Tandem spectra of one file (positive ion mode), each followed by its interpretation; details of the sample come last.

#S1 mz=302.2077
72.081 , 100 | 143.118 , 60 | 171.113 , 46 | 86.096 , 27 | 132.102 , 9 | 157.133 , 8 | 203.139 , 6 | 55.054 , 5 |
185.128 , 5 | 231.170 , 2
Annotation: Likely formula C14H27N3O4 ([M+H]+, ion C14H28N3O4+). Confidence 0.99. RT = 225 s.
Possible structures for C14H27N3O4 [M+H]+ (probability): Ala-Val-Ile, CCC(C)C(NC(=O)C(NC(=O)C(C)N)C(C)C)C(=O)O 0.18 | Ala-Val-Leu, CC(C)CC(NC(=O)C(NC(=O)C(C)N)C(C)C)C(=O)O 0.12 | something else 0.70
Fragment ions: 55.054: C4H7+ | 72.081: C4H10N+ | 86.096: C5H12N+ | 132.102: C6H14NO2+ | 143.118: C7H15N2O+ | 157.133: C8H17N2O+ | 171.113: C8H15N2O2+ | 185.128: C9H17N2O2+ | 203.139: C9H19N2O3+

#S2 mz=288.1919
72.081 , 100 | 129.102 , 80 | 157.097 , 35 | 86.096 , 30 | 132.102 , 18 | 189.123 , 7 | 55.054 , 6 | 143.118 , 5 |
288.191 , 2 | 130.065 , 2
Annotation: Likely formula C13H25N3O4 ([M+H]+, ion C13H26N3O4+). Likely class: Carboxylic acids and derivatives. Confidence 0.98. RT = 224 s.
Possible structures for C13H25N3O4 [M+H]+ (probability): Gly-Val-Leu, CC(C)CC(NC(=O)C(NC(=O)CN)C(C)C)C(=O)O 0.32 | Gly-Val-Ile, CCC(C)C(NC(=O)C(NC(=O)CN)C(C)C)C(=O)O 0.07 | something else 0.61
Fragment ions: 55.054: C4H7+ | 72.081: C4H10N+ | 86.096: C5H12N+ | 129.102: C6H13N2O+ | 132.102: C6H14NO2+ | 143.118: C7H15N2O+ | 157.097: C7H13N2O2+ | 189.123: C8H17N2O3+ | 288.191: C13H26N3O4+ precursor

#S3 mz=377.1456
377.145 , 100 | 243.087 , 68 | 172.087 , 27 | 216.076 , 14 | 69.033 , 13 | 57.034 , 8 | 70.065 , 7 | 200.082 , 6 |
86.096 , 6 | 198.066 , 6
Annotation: Level 2: Riboflavin | C17H20N4O6 | [M+H]+ | Cc1cc2nc3c(O)nc(=O)nc-3n(CC(O)C(O)C(O)CO)c2cc1C Regioisomers cannot be ruled out by MS2. Class: Organoheterocyclic compounds > Pteridines and derivatives. RT = 225 s.
Fragment ions: 57.034: C3H5O+ | 69.033: C4H5O+ | 172.087: C10H10N3+ | 198.066: C11H8N3O+ | 200.082: C11H10N3O+ | 216.076: C11H10N3O2+ | 243.087: C12H11N4O2+ (*n1c2nc(=O)nc(O)c-2nc2cc(C)c(C)cc21) | 377.145: C17H21N4O6+ precursor

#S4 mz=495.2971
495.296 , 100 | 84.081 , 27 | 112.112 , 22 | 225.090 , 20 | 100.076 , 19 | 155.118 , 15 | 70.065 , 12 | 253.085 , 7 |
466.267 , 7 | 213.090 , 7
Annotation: Likely formula C28H38N4O4 ([M+H]+, ion C28H39N4O4+). Likely class: Macrolactams. Confidence 0.97. RT = 227 s.
Possible structures for C28H38N4O4 [M+H]+ (probability): O=C1CC2NCCCNCCCCN(CCCN1)C(=O)CCc1ccc(O)c(c1)Oc1ccc2cc1 (in silico) 0.17 | O=C1CC2NCCCNCCCCN(CCCN1)C(=O)C(Cc1ccc(O)cc1)c1cc2ccc1O (in silico) 0.03 | something else 0.80
Fragment ions: 70.065: C4H8N+ | 84.081: C5H10N+ | 100.076: C5H10NO+ | 112.112: C7H14N+ | 155.118: C8H15N2O+ | 213.090: C14H13O2+ | 225.090: C15H13O2+ | 253.085: C16H13O3+ | 495.296: C28H39N4O4+ precursor

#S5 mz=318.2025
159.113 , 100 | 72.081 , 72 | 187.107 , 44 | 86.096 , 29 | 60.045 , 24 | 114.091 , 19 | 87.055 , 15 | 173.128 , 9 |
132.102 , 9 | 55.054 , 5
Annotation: Likely formula C14H27N3O5 ([M+H]+, ion C14H28N3O5+). Likely class: Carboxylic acids and derivatives. Confidence 0.99. RT = 223 s.
Possible structures for C14H27N3O5 [M+H]+ (probability): Ser-Val-Leu, CC(C)CC(NC(=O)C(NC(=O)C(N)CO)C(C)C)C(=O)O 0.15 | Ser-Val-Ile, CCC(C)C(NC(=O)C(NC(=O)C(N)CO)C(C)C)C(=O)O 0.12 | something else 0.73
Fragment ions: 55.054: C4H7+ | 60.045: C2H6NO+ | 72.081: C4H10N+ | 86.096: C5H12N+ | 87.055: C3H7N2O+ | 114.091: C6H12NO+ | 132.102: C6H14NO2+ | 159.113: C7H15N2O2+ | 173.128: C8H17N2O2+ | 187.107: C8H15N2O3+

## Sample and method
Organism or sample type: Mus musculus
Acquired on: Q Exactive
Dataset: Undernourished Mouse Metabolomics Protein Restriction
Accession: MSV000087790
